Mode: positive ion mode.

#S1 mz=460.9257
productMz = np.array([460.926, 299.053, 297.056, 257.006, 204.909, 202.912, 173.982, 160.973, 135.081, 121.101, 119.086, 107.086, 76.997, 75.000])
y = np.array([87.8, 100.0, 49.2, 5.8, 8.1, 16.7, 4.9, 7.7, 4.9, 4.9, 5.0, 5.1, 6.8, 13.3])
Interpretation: Not annotated. Retention 492 s.

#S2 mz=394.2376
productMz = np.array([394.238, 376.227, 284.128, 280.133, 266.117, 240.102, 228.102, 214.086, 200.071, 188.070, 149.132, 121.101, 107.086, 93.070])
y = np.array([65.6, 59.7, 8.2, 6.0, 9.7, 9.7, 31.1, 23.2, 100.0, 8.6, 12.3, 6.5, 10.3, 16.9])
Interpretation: The ion is C25H32NO3+. Retention 527 s.
Peak assignments: 93.070 C7H9+ | 107.086 C8H11+ | 149.132 C11H17+ | 188.070 C11H10NO2+ | 200.071 C12H10NO2+ | 214.086 C13H12NO2+ | 228.102 C14H14NO2+ | 240.102 C15H14NO2+ | 266.117 C17H16NO2+ | 280.133 C18H18NO2+ | 284.128 C17H18NO3+ | 376.227 C25H30NO2+ (H2O lost) | 394.238 C25H32NO3+ (precursor)

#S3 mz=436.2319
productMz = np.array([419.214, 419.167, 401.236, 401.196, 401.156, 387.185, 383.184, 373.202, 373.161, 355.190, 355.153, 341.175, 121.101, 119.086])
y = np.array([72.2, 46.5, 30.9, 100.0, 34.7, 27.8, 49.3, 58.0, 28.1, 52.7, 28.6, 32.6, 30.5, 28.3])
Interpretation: The ion is C23H34NO7+. Retention 463 s.
Peak assignments: 119.086 C9H11+ | 341.175 C21H25O4+ (C2H9NO3 lost) | 355.190 C22H27O4+ (CH7NO3 lost) | 401.196 C23H29O6+ (H2O + NH3 lost)

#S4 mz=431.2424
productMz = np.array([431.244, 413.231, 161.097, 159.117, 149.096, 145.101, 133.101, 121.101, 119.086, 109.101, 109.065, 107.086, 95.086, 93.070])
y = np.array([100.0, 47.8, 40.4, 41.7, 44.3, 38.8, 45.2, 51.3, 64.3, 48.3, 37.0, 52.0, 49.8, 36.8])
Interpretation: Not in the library, but it fragments like Bufarenogin (CC12CCC(O)CC1CCC1C2C(=O)C(O)C2(C)C(c3ccc(=O)oc3)CCC12O) offset by +14.0157 = +CH2. Formula C25H34O6, [M+H]+. The formula is firmer than the structure. Retention 563 s.
Peak assignments: 93.070 C7H9+ | 95.086 C7H11+ | 107.086 C8H11+ | 109.065 C7H9O+ | 109.101 C8H13+ | 119.086 C9H11+ | 431.244 C25H35O6+ (precursor)

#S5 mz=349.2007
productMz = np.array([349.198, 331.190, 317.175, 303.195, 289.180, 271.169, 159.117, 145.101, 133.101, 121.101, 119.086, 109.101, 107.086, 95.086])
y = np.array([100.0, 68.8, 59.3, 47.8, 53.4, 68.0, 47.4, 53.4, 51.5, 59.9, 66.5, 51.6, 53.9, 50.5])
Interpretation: Unassigned. Retention 589 s.

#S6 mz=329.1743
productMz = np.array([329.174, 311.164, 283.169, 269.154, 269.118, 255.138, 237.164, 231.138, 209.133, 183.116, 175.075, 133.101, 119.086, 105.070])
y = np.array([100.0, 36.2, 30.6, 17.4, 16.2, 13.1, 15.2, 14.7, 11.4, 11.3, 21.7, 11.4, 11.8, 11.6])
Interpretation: The ion is C20H25O4+. Retention 519 s.
Peak assignments: 105.070 C8H9+ | 119.086 C9H11+ | 175.075 C11H11O2+ | 183.116 C14H15+ | 209.133 C16H17+ | 231.138 C15H19O2+ (C5H6O2 lost) | 237.164 C18H21+ (C2H4O4 lost) | 255.138 C17H19O2+ (C3H6O2 lost) | 269.118 C17H17O3+ (C3H8O lost) | 269.154 C18H21O2+ (C2H4O2 lost) | 283.169 C19H23O2+ (CH2O2 lost) | 311.164 C20H23O3+ (H2O lost) | 329.174 C20H25O4+ (precursor)

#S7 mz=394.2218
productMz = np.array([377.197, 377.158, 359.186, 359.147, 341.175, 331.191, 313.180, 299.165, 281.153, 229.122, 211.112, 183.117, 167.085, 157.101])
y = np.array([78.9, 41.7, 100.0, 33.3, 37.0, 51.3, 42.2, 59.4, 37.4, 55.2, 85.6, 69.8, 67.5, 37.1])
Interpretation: Likely formula C21H28O6 ([M+NH4]+, ion C21H32NO6+). Likely class: Prenol lipids. Retention 470 s.
Peak assignments: 157.101 C12H13+ | 167.085 C13H11+ | 183.117 C14H15+ | 211.112 C15H15O+ | 229.122 C15H17O2+ | 281.153 C19H21O2+ | 299.165 C19H23O3+ (C2H9NO3 lost) | 313.180 C20H25O3+ (CH7NO3 lost) | 331.191 C20H27O4+ (CH5NO2 lost) | 341.175 C21H25O4+ (2 H2O + NH3 lost) | 359.186 C21H27O5+ (H2O + NH3 lost) | 377.197 C21H29O6+ (NH3 lost)

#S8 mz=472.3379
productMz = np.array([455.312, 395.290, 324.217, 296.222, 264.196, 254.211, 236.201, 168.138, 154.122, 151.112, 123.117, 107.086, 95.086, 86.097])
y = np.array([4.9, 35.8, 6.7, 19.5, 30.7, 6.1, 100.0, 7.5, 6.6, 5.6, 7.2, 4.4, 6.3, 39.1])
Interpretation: The ion is C24H46N3O6+. Another ion of the same compound would help confirm this. Retention 559 s.
Peak assignments: 86.097 C5H12N+ | 95.086 C7H11+ | 107.086 C8H11+ | 123.117 C9H15+ | 151.112 C10H15O+ | 154.122 C9H16NO+ | 168.138 C10H18NO+ | 236.201 C15H26NO+ | 254.211 C15H28NO2+ | 264.196 C16H26NO2+ | 296.222 C17H30NO3+ | 324.217 C18H30NO4+ | 395.290 C22H39N2O4+ (C2H7NO2 lost) | 455.312 C24H43N2O6+ (NH3 lost)

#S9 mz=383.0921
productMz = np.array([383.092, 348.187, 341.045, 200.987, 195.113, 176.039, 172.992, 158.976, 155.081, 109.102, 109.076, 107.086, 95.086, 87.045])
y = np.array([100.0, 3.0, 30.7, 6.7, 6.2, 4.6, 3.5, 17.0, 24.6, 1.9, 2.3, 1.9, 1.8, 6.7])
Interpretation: Likely formula C18H20Cl2N2O3 ([M+H]+, ion C18H21Cl2N2O3+). Retention 464 s.
Peak assignments: 87.045 C4H7O2+ | 95.086 C7H11+ | 107.086 C8H11+ | 109.076 C6H9N2+ | 109.102 C8H13+ | 155.081 C7H11N2O2+ | 158.976 C7H5Cl2+ | 172.992 C8H7Cl2+ | 176.039 C11H9Cl+• | 195.113 C10H15N2O2+ | 200.987 C9H7Cl2O+ | 341.045 C15H15Cl2N2O3+ (C3H6 lost) | 383.092 C18H21Cl2N2O3+ (precursor)

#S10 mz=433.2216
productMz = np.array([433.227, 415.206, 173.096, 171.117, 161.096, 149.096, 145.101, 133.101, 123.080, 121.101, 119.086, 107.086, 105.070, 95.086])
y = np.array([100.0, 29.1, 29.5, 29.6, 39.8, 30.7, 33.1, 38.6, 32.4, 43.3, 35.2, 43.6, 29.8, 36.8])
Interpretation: Not annotated. Retention 508 s.

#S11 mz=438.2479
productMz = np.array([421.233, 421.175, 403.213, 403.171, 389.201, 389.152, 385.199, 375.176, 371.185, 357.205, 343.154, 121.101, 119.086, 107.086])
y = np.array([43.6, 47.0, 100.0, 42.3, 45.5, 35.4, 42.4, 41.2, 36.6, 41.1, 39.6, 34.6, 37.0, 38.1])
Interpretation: Likely formula C23H32O7 ([M+NH4]+, ion C23H36NO7+). Retention 514 s.
Peak assignments: 107.086 C8H11+ | 119.086 C9H11+ | 343.154 C20H23O5+ (C3H13NO2 lost) | 371.185 C22H27O5+ (CH9NO2 lost) | 403.213 C23H31O6+ (H2O + NH3 lost)

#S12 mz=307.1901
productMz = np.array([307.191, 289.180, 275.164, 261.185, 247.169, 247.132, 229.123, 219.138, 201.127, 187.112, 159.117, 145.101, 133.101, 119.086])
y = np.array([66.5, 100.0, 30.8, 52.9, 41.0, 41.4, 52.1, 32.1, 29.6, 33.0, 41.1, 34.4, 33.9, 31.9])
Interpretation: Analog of parthenolide (C=C1C(=O)OC2C1CCC(C)=CCCC1(C)OC21); mass difference +58.0419, +C3H6O. Likely C18H26O4, observed as [M+H]+. The link is tentative. Retention 545 s.
Peak assignments: 119.086 C9H11+ | 187.112 C13H15O+ | 201.127 C14H17O+ | 219.138 C14H19O2+ (C4H8O2 lost) | 229.123 C15H17O2+ (C3H10O2 lost) | 247.132 C15H19O3+ (C3H8O lost) | 247.169 C16H23O2+ (C2H4O2 lost) | 261.185 C17H25O2+ (CH2O2 lost) | 289.180 C18H25O3+ (H2O lost) | 307.191 C18H27O4+ (precursor)

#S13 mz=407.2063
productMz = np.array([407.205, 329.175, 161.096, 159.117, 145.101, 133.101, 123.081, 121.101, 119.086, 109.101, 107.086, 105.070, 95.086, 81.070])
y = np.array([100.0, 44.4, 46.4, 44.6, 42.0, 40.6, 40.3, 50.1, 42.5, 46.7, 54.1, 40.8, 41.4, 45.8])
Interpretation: Likely formula C22H30O7 ([M+H]+, ion C22H31O7+). Retention 522 s.
Peak assignments: 81.070 C6H9+ | 95.086 C7H11+ | 105.070 C8H9+ | 107.086 C8H11+ | 109.101 C8H13+ | 119.086 C9H11+ | 329.175 C20H25O4+ (C2H6O3 lost) | 407.205 C22H31O7+ (precursor)

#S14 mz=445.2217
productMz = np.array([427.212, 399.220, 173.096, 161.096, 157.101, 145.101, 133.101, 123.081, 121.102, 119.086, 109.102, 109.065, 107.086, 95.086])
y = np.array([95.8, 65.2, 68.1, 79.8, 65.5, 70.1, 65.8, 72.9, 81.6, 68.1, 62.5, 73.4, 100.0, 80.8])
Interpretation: No confident match or formula. Retention 484 s.

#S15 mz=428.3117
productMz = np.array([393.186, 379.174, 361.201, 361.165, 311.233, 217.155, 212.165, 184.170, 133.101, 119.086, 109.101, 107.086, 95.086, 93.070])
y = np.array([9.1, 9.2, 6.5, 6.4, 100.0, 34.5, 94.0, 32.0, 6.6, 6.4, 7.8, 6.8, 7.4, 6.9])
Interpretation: Likely formula C22H41N3O5 ([M+H]+, ion C22H42N3O5+). Retention 540 s.
Peak assignments: 93.070 C7H9+ | 95.086 C7H11+ | 107.086 C8H11+ | 109.101 C8H13+ | 119.086 C9H11+ | 184.170 C11H22NO+ | 212.165 C12H22NO2+ | 217.155 C10H21N2O3+ | 311.233 C17H31N2O3+

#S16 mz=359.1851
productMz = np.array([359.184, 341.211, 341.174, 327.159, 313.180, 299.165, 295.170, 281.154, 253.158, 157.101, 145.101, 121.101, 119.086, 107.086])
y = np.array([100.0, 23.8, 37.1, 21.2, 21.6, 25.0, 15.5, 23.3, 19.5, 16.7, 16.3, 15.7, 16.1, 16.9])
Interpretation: The ion is C21H27O5+. Retention 520 s.
Peak assignments: 107.086 C8H11+ | 119.086 C9H11+ | 157.101 C12H13+ | 253.158 C18H21O+ | 281.154 C19H21O2+ (C2H6O3 lost) | 295.170 C20H23O2+ (CH2O2 + H2O lost) | 299.165 C19H23O3+ (C2H4O2 lost) | 313.180 C20H25O3+ (CH2O2 lost) | 327.159 C20H23O4+ (CH4O lost) | 341.174 C21H25O4+ (H2O lost) | 359.184 C21H27O5+ (precursor)

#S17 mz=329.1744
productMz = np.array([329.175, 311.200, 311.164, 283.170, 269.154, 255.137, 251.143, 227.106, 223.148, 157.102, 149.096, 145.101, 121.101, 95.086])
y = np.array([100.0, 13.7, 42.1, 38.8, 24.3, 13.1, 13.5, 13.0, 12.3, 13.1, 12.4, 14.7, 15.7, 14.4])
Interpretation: The ion is C20H25O4+. Retention 566 s.
Peak assignments: 95.086 C7H11+ | 157.102 C12H13+ | 223.148 C17H19+ | 227.106 C15H15O2+ | 251.143 C18H19O+ (C2H6O3 lost) | 255.137 C17H19O2+ (C3H6O2 lost) | 269.154 C18H21O2+ (C2H4O2 lost) | 283.170 C19H23O2+ (CH2O2 lost) | 311.164 C20H23O3+ (H2O lost) | 329.175 C20H25O4+ (precursor)

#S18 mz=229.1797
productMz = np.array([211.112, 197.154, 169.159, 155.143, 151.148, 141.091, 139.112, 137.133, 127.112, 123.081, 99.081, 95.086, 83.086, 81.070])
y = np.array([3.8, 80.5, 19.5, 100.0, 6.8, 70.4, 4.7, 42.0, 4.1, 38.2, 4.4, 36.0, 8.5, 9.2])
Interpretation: Likely formula C13H24O3 ([M+H]+, ion C13H25O3+). Retention 567 s.
Peak assignments: 81.070 C6H9+ | 83.086 C6H11+ | 95.086 C7H11+ | 99.081 C6H11O+ | 127.112 C8H15O+ | 137.133 C10H17+ (C3H8O3 lost) | 139.112 C9H15O+ (C4H10O2 lost) | 141.091 C8H13O2+ (C5H12O lost) | 151.148 C11H19+ (C2H6O3 lost) | 155.143 C10H19O+ (C3H6O2 lost) | 169.159 C11H21O+ (C2H4O2 lost) | 197.154 C12H21O2+ (CH4O lost)

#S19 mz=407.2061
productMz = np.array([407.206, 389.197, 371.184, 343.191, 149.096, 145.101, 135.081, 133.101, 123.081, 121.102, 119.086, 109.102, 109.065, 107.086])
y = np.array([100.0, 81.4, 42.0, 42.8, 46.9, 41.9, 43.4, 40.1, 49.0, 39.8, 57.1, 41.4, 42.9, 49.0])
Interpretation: The ion is C22H31O7+. Retention 453 s.
Peak assignments: 107.086 C8H11+ | 109.065 C7H9O+ | 109.102 C8H13+ | 119.086 C9H11+ | 343.191 C21H27O4+ (CH2O2 + H2O lost) | 389.197 C22H29O6+ (H2O lost) | 407.206 C22H31O7+ (precursor)

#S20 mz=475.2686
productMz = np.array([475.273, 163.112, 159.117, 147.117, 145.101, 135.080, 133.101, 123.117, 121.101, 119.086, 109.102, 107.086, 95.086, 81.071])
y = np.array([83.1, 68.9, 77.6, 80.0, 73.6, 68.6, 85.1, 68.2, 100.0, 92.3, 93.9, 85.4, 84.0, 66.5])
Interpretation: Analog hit: Bufarenogin | CC12CCC(O)CC1CCC1C2C(=O)C(O)C2(C)C(c3ccc(=O)oc3)CCC12O | [M+H]+ | delta +58.0419 | +C3H6O. Likely C27H38O7, observed as [M+H]+. The scaffold is a hypothesis. Retention 562 s.
Peak assignments: 81.071 C6H9+ | 95.086 C7H11+ | 107.086 C8H11+ | 109.102 C8H13+ | 119.086 C9H11+ | 147.117 C11H15+ | 163.112 C11H15O+ | 475.273 C27H39O7+ (precursor)

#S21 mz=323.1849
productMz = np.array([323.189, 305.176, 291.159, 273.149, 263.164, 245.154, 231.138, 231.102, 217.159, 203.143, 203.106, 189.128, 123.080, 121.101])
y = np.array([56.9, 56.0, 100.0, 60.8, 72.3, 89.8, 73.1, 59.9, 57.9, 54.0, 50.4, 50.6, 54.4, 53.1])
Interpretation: No annotation. Retention 556 s.

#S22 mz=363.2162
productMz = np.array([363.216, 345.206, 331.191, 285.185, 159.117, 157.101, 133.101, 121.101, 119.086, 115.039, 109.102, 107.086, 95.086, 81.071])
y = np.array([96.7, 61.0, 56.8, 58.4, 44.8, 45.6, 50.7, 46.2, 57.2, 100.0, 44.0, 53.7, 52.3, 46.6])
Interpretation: Likely formula C21H30O5 ([M+H]+, ion C21H31O5+). Retention 568 s.
Peak assignments: 81.071 C6H9+ | 95.086 C7H11+ | 107.086 C8H11+ | 109.102 C8H13+ | 115.039 C5H7O3+ | 119.086 C9H11+ | 157.101 C12H13+ | 285.185 C19H25O2+ (C2H6O3 lost) | 331.191 C20H27O4+ (CH4O lost) | 345.206 C21H29O4+ (H2O lost) | 363.216 C21H31O5+ (precursor)

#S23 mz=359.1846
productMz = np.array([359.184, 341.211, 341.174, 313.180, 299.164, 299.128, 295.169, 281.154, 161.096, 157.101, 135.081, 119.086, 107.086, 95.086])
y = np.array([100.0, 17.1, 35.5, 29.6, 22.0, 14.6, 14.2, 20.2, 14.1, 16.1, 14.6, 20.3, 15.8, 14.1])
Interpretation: The ion is C21H27O5+. Retention 488 s.
Peak assignments: 95.086 C7H11+ | 107.086 C8H11+ | 119.086 C9H11+ | 157.101 C12H13+ | 281.154 C19H21O2+ (C2H6O3 lost) | 295.169 C20H23O2+ (CH2O2 + H2O lost) | 299.128 C18H19O4+ (C3H8O lost) | 299.164 C19H23O3+ (C2H4O2 lost) | 313.180 C20H25O3+ (CH2O2 lost) | 341.174 C21H25O4+ (H2O lost) | 359.184 C21H27O5+ (precursor)

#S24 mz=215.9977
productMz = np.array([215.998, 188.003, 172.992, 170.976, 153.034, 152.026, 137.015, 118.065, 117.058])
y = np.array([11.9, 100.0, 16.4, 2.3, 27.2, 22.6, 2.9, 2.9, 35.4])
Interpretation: The ion is C9H8Cl2NO+. Retention 527 s.
Peak assignments: 117.058 C8H7N+• | 152.026 C8H7ClN+ (CHClO lost) | 153.034 C8H8ClN+• | 172.992 C8H7Cl2+ (HNCO lost) | 188.003 C8H8Cl2N+ (CO lost) | 215.998 C9H8Cl2NO+ (precursor)

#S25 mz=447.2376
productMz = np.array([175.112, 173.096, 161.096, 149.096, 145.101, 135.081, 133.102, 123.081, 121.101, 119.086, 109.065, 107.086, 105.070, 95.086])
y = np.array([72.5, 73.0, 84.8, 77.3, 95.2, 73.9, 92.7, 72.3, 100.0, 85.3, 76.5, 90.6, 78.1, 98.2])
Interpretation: Likely formula C25H34O7 ([M+H]+, ion C25H35O7+). Retention 519 s.
Peak assignments: 95.086 C7H11+ | 105.070 C8H9+ | 107.086 C8H11+ | 109.065 C7H9O+ | 119.086 C9H11+ | 175.112 C12H15O+

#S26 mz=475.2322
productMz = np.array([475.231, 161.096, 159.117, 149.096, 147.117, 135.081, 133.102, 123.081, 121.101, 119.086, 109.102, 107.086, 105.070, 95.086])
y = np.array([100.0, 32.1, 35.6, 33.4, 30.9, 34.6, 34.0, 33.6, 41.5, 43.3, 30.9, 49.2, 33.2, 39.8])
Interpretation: The ion is C26H35O8+. Retention 518 s.
Peak assignments: 95.086 C7H11+ | 105.070 C8H9+ | 107.086 C8H11+ | 109.102 C8H13+ | 119.086 C9H11+ | 147.117 C11H15+ | 475.231 C26H35O8+ (precursor)

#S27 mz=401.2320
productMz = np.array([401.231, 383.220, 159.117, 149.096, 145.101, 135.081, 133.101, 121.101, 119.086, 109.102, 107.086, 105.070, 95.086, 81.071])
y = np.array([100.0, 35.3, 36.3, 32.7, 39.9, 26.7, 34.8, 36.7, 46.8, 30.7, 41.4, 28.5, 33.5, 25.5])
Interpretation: The ion is C24H33O5+. Retention 588 s.
Peak assignments: 81.071 C6H9+ | 95.086 C7H11+ | 105.070 C8H9+ | 107.086 C8H11+ | 109.102 C8H13+ | 119.086 C9H11+ | 401.231 C24H33O5+ (precursor)

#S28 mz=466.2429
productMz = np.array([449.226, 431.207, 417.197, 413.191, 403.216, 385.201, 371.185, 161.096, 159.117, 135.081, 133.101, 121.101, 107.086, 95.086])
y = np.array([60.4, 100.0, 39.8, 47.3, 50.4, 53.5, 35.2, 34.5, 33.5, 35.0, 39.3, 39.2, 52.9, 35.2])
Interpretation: Likely formula C24H32O8 ([M+NH4]+, ion C24H36NO8+). Retention 472 s.
Peak assignments: 95.086 C7H11+ | 107.086 C8H11+ | 371.185 C22H27O5+ (C2H9NO3 lost) | 385.201 C23H29O5+ (CH7NO3 lost) | 431.207 C24H31O7+ (H2O + NH3 lost)

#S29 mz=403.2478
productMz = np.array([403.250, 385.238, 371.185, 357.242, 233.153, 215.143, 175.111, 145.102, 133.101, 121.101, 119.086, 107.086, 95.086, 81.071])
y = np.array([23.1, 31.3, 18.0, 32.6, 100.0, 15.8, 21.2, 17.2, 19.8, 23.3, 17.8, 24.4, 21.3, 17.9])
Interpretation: The ion is C24H35O5+. Retention 576 s.
Peak assignments: 81.071 C6H9+ | 95.086 C7H11+ | 107.086 C8H11+ | 119.086 C9H11+ | 175.111 C12H15O+ | 215.143 C15H19O+ | 233.153 C15H21O2+ | 357.242 C23H33O3+ (CH2O2 lost) | 385.238 C24H33O4+ (H2O lost) | 403.250 C24H35O5+ (precursor)

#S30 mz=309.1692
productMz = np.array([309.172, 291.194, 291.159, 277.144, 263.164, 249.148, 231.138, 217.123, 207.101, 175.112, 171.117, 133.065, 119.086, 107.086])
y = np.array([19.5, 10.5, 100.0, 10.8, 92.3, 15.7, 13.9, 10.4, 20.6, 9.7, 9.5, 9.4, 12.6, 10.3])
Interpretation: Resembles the [M+H-H2O]+ spectrum of artemisinin (CC1CCC2C(C)C(=O)OC3OC4(C)CCC1C32OO4, m/z 265.1434); the precursor differs by +C2H4O. That gives C17H25O5+. The scaffold is a hypothesis. Retention 544 s.
Peak assignments: 107.086 C8H11+ | 119.086 C9H11+ | 175.112 C12H15O+ | 207.101 C12H15O3+ | 217.123 C14H17O2+ (C3H8O3 lost) | 231.138 C15H19O2+ (C2H6O3 lost) | 249.148 C15H21O3+ (C2H4O2 lost) | 263.164 C16H23O3+ (CH2O2 lost) | 291.159 C17H23O4+ (H2O lost) | 309.172 C17H25O5+ (precursor)

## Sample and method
Source given for the study: environmental samples
MS platform: Q Exactive
Preparation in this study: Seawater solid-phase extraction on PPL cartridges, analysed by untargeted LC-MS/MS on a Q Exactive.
Sample: material: coastal sea water DOM; extract: PPL solid-phase extraction
Data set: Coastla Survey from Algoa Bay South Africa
